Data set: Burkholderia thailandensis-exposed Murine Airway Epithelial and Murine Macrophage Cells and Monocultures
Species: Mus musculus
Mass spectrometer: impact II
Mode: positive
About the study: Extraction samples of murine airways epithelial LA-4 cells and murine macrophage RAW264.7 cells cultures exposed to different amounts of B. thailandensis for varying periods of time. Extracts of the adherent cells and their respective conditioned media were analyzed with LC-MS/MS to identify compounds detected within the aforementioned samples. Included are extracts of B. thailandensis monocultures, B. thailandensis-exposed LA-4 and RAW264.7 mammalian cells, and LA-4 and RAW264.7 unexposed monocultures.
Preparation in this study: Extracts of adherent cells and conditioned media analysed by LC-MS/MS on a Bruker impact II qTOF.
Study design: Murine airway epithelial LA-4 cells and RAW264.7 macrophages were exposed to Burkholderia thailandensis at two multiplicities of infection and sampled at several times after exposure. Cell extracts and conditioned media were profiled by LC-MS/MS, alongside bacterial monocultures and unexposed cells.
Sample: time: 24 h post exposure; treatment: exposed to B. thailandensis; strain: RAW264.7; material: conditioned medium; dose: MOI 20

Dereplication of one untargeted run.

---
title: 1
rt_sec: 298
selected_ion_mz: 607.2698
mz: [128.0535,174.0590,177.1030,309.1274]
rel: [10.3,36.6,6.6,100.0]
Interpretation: Not annotated.

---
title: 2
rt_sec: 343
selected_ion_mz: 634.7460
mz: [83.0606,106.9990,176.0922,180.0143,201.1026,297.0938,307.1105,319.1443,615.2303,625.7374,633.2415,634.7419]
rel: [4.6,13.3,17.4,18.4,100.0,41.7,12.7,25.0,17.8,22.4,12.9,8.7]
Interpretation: Unassigned.

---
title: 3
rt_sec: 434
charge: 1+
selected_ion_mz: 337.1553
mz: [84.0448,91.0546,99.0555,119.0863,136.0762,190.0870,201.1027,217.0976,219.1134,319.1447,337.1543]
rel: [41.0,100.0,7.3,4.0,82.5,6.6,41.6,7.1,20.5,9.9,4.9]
annotation: ["C4H6NO+","C7H7+","C4H7N2O+","C9H11+","C8H10NO+","C11H12NO2+","C12H13N2O+","C12H13N2O2+","C12H15N2O2+","C20H19N2O2+","precursor"]
Interpretation: Ion formula C20H21N2O3+; adduct and structure open. Estimated probability 0.98.

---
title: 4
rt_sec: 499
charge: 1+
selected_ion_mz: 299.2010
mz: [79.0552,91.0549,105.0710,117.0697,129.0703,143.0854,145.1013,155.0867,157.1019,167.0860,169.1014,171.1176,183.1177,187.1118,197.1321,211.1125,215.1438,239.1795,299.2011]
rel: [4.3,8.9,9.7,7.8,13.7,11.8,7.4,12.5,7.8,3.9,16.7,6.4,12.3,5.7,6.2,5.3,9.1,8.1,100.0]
annotation: ["C6H7+","C7H7+","C8H9+","C9H9+","C10H9+","C11H11+","C11H13+",null,"C12H13+","C13H11+","C13H13+","C13H15+","C14H15+","C13H15O+","C15H17+","C15H15O+","C15H19O+","C18H23+","precursor"]
Interpretation: Ion formula C20H27O2+; adduct and structure open. Estimated probability 1.00.

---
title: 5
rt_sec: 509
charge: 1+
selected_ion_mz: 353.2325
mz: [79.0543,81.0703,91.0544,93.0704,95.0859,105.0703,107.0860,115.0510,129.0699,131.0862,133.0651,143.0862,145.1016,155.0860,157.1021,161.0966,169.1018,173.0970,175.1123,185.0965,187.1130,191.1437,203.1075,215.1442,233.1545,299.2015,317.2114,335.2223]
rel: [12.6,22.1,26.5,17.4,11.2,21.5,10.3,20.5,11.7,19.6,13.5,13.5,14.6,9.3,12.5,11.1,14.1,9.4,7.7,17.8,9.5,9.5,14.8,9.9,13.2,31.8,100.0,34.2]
annotation: ["C6H7+","C6H9+","C7H7+","C7H9+",null,"C8H9+","C8H11+",null,"C10H9+","C10H11+","C9H9O+","C11H11+","C11H13+","C12H11+","C12H13+","C11H13O+","C13H13+","C12H13O+",null,null,"C13H15O+","C13H19O+",null,null,"C15H21O2+","C20H27O2+","C20H29O3+","C20H31O4+"]
Interpretation: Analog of 15(R)-15-methyl Prostaglandin D2 (CCCCCC(C)(O)C=CC1C(=O)CC(O)C1CC=CCCCC(=O)O); mass difference -14.0157, -CH2. Ion C20H33O5+, neutral C20H32O5. The link is tentative.

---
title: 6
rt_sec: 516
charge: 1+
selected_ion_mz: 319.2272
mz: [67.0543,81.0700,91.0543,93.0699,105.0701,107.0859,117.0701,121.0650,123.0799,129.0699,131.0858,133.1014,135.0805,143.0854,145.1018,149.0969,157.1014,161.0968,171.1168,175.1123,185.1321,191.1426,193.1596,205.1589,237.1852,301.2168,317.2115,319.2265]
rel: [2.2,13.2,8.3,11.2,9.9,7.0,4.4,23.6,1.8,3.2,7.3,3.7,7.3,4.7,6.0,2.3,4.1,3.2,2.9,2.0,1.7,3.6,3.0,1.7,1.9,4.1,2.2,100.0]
annotation: [null,"C6H9+","C7H7+","C7H9+","C8H9+","C8H11+","C9H9+","C8H9O+","C8H11O+","C10H9+","C10H11+","C10H13+","C9H11O+","C11H11+","C11H13+","C10H13O+","C12H13+","C11H13O+","C13H15+","C12H15O+","C14H17+","C13H19O+",null,null,null,"C20H29O2+",null,"precursor"]
Interpretation: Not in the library, but it fragments like 8-[3-oxo-2-[(E)-pent-2-enyl]cyclopenten-1-yl]octanoic acid (CCC=CCC1=C(CCCCCCCC(=O)O)CCC1=O) offset by +26.0157 = +C2H2. Formula C20H30O3, [M+H]+. The link is tentative.

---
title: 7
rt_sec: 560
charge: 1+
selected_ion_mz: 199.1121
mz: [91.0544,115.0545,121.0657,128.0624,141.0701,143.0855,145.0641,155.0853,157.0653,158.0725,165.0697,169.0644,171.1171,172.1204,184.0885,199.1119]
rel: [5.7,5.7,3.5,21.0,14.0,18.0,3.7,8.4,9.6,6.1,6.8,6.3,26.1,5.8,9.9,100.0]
annotation: ["C7H7+","C9H7+","C8H9O+","C10H8+•","C11H9+","C11H11+","C10H9O+","C12H11+","C11H9O+","C11H10O+•","C13H9+","C12H9O+","C13H15+",null,"C13H12O+•","precursor"]
Interpretation: Ion formula C14H15O+; adduct and structure open. Estimated probability 1.00.

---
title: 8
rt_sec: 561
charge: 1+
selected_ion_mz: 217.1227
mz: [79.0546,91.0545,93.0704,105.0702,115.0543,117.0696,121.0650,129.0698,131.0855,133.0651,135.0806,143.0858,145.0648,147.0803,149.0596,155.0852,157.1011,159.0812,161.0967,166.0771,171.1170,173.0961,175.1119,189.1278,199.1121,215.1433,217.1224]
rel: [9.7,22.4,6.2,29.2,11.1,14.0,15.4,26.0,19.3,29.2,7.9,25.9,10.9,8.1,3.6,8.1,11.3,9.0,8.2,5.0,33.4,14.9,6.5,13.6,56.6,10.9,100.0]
annotation: ["C6H7+","C7H7+","C7H9+","C8H9+","C9H7+","C9H9+","C8H9O+","C10H9+","C10H11+","C9H9O+","C9H11O+","C11H11+","C10H9O+","C10H11O+","C9H9O2+","C12H11+","C12H13+","C11H11O+","C11H13O+",null,"C13H15+","C12H13O+","C12H15O+","C13H17O+","C14H15O+",null,"precursor"]
Interpretation: Ion formula C14H17O2+; adduct and structure open. Estimated probability 1.00.

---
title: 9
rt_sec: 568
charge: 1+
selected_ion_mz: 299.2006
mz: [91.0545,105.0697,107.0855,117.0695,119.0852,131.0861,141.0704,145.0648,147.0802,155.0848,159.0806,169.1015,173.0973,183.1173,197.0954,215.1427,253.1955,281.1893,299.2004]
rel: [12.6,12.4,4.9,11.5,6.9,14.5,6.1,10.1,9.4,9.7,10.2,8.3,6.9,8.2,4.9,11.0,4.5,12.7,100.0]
annotation: ["C7H7+","C8H9+","C8H11+","C9H9+","C9H11+","C10H11+","C11H9+","C10H9O+","C10H11O+","C12H11+","C11H11O+","C13H13+","C12H13O+","C14H15+",null,"C15H19O+","C19H25+","C20H25O+","precursor"]
Interpretation: Ion formula C20H27O2+; adduct and structure open. Estimated probability 1.00.

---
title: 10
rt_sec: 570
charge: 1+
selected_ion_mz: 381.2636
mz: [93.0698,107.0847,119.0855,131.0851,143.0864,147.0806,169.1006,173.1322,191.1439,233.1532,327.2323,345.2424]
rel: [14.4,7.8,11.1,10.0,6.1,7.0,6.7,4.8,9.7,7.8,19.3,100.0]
annotation: ["C7H9+",null,"C9H11+","C10H11+","C11H11+","C10H11O+","C13H13+","C13H17+","C13H19O+","C15H21O2+","C22H31O2+","C22H33O3+"]
Interpretation: Ion formula C22H37O5+; adduct and structure open. Estimated probability 0.97.
Ranked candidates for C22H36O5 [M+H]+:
Dihomo-PGI2, CCCCCC(O)C=CC1C(O)CC2OC(=CCCCCCC(=O)O)CC21 0.17
CCCCCC(O)C=CC1C(CCCCCCC(=O)O)=C(C(C)=O)CC1O 0.04
not listed 0.79

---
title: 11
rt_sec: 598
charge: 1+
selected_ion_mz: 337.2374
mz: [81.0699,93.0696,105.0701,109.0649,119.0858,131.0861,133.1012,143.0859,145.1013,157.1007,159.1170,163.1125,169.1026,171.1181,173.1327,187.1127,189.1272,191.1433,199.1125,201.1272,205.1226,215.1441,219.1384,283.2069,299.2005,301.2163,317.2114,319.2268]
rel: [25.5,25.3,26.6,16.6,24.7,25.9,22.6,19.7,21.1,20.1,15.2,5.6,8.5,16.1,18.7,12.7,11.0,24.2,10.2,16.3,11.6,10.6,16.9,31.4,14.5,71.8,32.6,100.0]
annotation: ["C6H9+","C7H9+","C8H9+","C7H9O+","C9H11+","C10H11+","C10H13+","C11H11+","C11H13+","C12H13+","C12H15+","C11H15O+",null,null,"C13H17+",null,"C13H17O+","C13H19O+",null,null,"C13H17O2+",null,"C14H19O2+","C20H27O+",null,"C20H29O2+",null,"C20H31O3+"]
Interpretation: Ion formula C20H33O4+; adduct and structure open. Estimated probability 1.00.
Ranked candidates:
PGB1, CCCCCC(O)C=CC1=C(CCCCCCC(=O)O)C(=O)CC1 as [M+H]+ 0.48
CCCCCC(O)CC=C1C(=O)CC(O)C1CCCCCCC(=O)O as [M+H-H2O]+ 0.05
not listed 0.47

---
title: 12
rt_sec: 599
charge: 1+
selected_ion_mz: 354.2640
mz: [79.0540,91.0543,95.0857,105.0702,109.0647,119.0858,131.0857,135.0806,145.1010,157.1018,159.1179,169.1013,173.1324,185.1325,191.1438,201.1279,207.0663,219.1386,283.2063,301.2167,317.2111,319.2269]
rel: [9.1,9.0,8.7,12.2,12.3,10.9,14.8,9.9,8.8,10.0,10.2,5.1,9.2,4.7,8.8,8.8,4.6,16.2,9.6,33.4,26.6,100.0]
annotation: ["C6H7+","C7H7+","C7H11+","C8H9+","C7H9O+","C9H11+","C10H11+","C9H11O+","C11H13+","C12H13+","C12H15+","C13H13+","C13H17+","C14H17+","C13H19O+",null,null,null,"C20H27O+","C20H29O2+",null,"C20H31O3+"]
Interpretation: Ion C20H36NO4+, likely [M+NH4]+ of C20H32O4; structure open. Estimated probability 0.98.
Ranked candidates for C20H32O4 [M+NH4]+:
Prostaglandin A1, CCCCCC(O)C=CC1C=CC(=O)C1CCCCCCC(=O)O 0.47
CCCCCC(O)C=CC1=C(CCCCCCC(=O)O)CCC1=O 0.18
8-[2-oxo-5-[(E)-3-oxohept-1-enyl]cyclopentyl]octanoic acid, CCCCC(=O)C=CC1CCC(=O)C1CCCCCCCC(=O)O 0.04
not listed 0.31

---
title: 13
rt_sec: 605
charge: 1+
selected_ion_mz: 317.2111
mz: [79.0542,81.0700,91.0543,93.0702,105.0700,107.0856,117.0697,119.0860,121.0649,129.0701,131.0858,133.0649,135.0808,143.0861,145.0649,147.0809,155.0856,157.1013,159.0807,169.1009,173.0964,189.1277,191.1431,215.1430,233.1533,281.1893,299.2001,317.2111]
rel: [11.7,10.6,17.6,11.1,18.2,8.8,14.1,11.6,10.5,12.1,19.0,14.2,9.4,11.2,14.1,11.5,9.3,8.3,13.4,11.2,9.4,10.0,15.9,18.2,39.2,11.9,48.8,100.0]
annotation: ["C6H7+","C6H9+","C7H7+","C7H9+","C8H9+","C8H11+","C9H9+","C9H11+","C8H9O+","C10H9+","C10H11+","C9H9O+","C9H11O+","C11H11+","C10H9O+","C10H11O+","C12H11+","C12H13+","C11H11O+","C13H13+","C12H13O+","C13H17O+","C13H19O+","C15H19O+","C15H21O2+","C20H25O+","C20H27O2+","precursor"]
Interpretation: Ion formula C20H29O3+; adduct and structure open. Estimated probability 1.00.

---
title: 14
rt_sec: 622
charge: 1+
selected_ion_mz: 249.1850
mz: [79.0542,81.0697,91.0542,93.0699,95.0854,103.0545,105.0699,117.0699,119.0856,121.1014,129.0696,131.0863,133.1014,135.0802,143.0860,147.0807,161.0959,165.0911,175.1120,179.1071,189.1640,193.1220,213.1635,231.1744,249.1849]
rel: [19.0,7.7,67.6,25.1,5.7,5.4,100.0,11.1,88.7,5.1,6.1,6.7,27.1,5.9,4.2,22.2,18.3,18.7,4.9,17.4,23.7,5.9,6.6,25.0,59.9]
annotation: ["C6H7+","C6H9+","C7H7+","C7H9+","C7H11+","C8H7+","C8H9+","C9H9+","C9H11+","C9H13+","C10H9+","C10H11+","C10H13+","C9H11O+",null,"C10H11O+","C11H13O+","C10H13O2+","C12H15O+","C11H15O2+","C14H21+","C12H17O2+","C16H21+","C16H23O+","precursor"]
Interpretation: Ion formula C16H25O2+; adduct and structure open. Estimated probability 1.00.

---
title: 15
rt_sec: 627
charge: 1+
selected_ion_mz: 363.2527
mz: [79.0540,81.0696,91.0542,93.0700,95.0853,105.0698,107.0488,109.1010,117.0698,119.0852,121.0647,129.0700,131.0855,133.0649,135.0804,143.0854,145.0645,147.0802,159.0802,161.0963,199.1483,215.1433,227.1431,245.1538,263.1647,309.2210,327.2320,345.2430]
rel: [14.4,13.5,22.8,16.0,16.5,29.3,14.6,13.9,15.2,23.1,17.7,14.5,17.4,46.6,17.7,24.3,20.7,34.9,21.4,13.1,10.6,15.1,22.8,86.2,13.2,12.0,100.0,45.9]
annotation: ["C6H7+","C6H9+","C7H7+","C7H9+","C7H11+","C8H9+","C7H7O+","C8H13+","C9H9+","C9H11+","C8H9O+","C10H9+","C10H11+","C9H9O+","C9H11O+","C11H11+","C10H9O+","C10H11O+","C11H11O+","C11H13O+","C15H19+","C15H19O+",null,"C16H21O2+","C16H23O3+","C22H29O+","C22H31O2+","C22H33O3+"]
Interpretation: Ion formula C22H35O4+; adduct and structure open. Estimated probability 1.00.

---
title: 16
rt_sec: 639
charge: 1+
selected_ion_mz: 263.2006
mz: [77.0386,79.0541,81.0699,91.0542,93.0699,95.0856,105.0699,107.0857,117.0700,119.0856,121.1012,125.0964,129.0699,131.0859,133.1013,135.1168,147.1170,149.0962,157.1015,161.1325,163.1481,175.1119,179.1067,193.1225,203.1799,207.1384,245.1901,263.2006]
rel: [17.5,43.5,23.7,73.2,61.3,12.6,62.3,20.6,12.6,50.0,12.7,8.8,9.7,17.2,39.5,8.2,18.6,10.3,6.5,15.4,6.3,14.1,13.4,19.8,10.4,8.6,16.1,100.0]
annotation: ["C6H5+","C6H7+","C6H9+","C7H7+","C7H9+","C7H11+","C8H9+","C8H11+","C9H9+","C9H11+","C9H13+","C8H13O+","C10H9+","C10H11+","C10H13+","C10H15+","C11H15+","C10H13O+",null,"C12H17+","C12H19+","C12H15O+","C11H15O2+","C12H17O2+","C15H23+","C13H19O2+","C17H25O+","precursor"]
Interpretation: Ion formula C17H27O2+; adduct and structure open. Estimated probability 1.00.

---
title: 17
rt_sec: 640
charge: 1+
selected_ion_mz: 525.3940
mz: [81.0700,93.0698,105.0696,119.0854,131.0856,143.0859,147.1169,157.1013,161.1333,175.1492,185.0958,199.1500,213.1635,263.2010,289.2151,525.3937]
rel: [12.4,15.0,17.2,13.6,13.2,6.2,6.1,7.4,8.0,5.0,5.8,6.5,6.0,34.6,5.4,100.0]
annotation: ["C6H9+","C7H9+","C8H9+","C9H11+","C10H11+","C11H11+","C11H15+","C12H13+","C12H17+","C13H19+","C13H13O+",null,"C16H21+","C17H27O2+",null,"precursor"]
Interpretation: Tentative composition C34H53O4+. Estimated probability 0.87.

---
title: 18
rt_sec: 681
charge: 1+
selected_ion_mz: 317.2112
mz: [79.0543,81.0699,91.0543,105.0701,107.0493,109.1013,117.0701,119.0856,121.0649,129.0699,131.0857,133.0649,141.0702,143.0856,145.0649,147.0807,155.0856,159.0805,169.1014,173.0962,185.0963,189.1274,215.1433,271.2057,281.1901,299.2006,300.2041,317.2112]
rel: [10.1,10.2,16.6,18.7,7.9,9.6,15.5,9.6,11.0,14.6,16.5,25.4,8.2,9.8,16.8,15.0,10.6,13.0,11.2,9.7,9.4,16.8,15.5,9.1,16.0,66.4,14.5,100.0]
annotation: ["C6H7+","C6H9+","C7H7+","C8H9+","C7H7O+","C8H13+","C9H9+","C9H11+","C8H9O+","C10H9+","C10H11+","C9H9O+","C11H9+","C11H11+","C10H9O+","C10H11O+","C12H11+","C11H11O+","C13H13+","C12H13O+","C13H13O+","C13H17O+","C15H19O+","C19H27O+","C20H25O+","C20H27O2+",null,"precursor"]
Interpretation: Ion formula C20H29O3+; adduct and structure open. Estimated probability 1.00.

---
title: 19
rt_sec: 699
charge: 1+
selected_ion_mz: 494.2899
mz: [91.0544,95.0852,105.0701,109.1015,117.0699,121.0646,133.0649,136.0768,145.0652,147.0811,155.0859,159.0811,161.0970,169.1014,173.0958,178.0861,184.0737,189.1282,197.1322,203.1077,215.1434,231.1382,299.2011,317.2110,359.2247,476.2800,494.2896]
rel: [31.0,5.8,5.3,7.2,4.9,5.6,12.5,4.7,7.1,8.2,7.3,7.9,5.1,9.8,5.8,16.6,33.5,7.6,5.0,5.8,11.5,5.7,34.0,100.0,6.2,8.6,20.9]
annotation: ["C7H7+","C7H11+","C8H9+","C8H13+","C9H9+","C8H9O+","C9H9O+","C8H10NO+","C10H9O+","C10H11O+","C12H11+","C11H11O+","C11H13O+","C13H13+","C12H13O+","C10H12NO2+","C9H12O4+•","C13H17O+","C15H17+","C13H15O2+","C15H19O+","C15H19O2+","C20H27O2+","C20H29O3+",null,"C30H38NO4+","precursor"]
Interpretation: Level 4: C30H40NO5+.

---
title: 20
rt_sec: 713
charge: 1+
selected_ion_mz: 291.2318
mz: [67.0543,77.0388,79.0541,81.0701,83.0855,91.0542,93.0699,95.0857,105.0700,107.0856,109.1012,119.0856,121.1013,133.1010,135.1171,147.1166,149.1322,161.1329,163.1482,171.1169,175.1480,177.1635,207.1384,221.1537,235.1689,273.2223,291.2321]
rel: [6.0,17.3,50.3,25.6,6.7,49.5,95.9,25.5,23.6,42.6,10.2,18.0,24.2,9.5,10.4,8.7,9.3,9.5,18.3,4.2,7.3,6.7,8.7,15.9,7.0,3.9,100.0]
annotation: ["C5H7+","C6H5+","C6H7+","C6H9+","C6H11+","C7H7+","C7H9+","C7H11+","C8H9+","C8H11+","C8H13+","C9H11+","C9H13+","C10H13+","C10H15+","C11H15+","C11H17+","C12H17+","C12H19+",null,"C13H19+","C13H21+","C13H19O2+","C14H21O2+","C15H23O2+","C19H29O+","precursor"]
Interpretation: Ion formula C19H31O2+; adduct and structure open. Estimated probability 1.00.

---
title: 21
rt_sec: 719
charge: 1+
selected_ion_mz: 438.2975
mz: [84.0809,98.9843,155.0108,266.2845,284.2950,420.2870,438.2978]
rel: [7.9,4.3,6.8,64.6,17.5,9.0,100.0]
annotation: ["C5H10N+","H4O4P+","C3H8O5P+","C18H36N+","C18H38NO+","C21H43NO5P+","precursor"]
Interpretation: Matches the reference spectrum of LPE O-16:1: C21H44NO6P, ion [M+H]+. Double-bond position and branching are not determined.

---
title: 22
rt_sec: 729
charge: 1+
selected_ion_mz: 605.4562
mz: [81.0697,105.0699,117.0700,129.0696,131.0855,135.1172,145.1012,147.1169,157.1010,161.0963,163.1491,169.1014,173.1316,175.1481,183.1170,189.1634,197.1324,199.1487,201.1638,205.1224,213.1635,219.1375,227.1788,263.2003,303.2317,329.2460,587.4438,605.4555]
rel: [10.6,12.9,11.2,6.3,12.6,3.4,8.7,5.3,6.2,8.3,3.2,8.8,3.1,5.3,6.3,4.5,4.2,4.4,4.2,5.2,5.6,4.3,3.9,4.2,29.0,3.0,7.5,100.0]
annotation: ["C6H9+","C8H9+","C9H9+","C10H9+","C10H11+","C10H15+","C11H13+","C11H15+","C12H13+","C11H13O+","C12H19+","C13H13+",null,"C13H19+","C14H15+","C14H21+","C15H17+","C15H19+","C15H21+","C13H17O2+","C16H21+","C14H19O2+","C17H23+","C17H27O2+","C20H31O2+",null,null,"precursor"]
Interpretation: Ion formula C40H61O4+; adduct and structure open. Estimated probability 0.99.
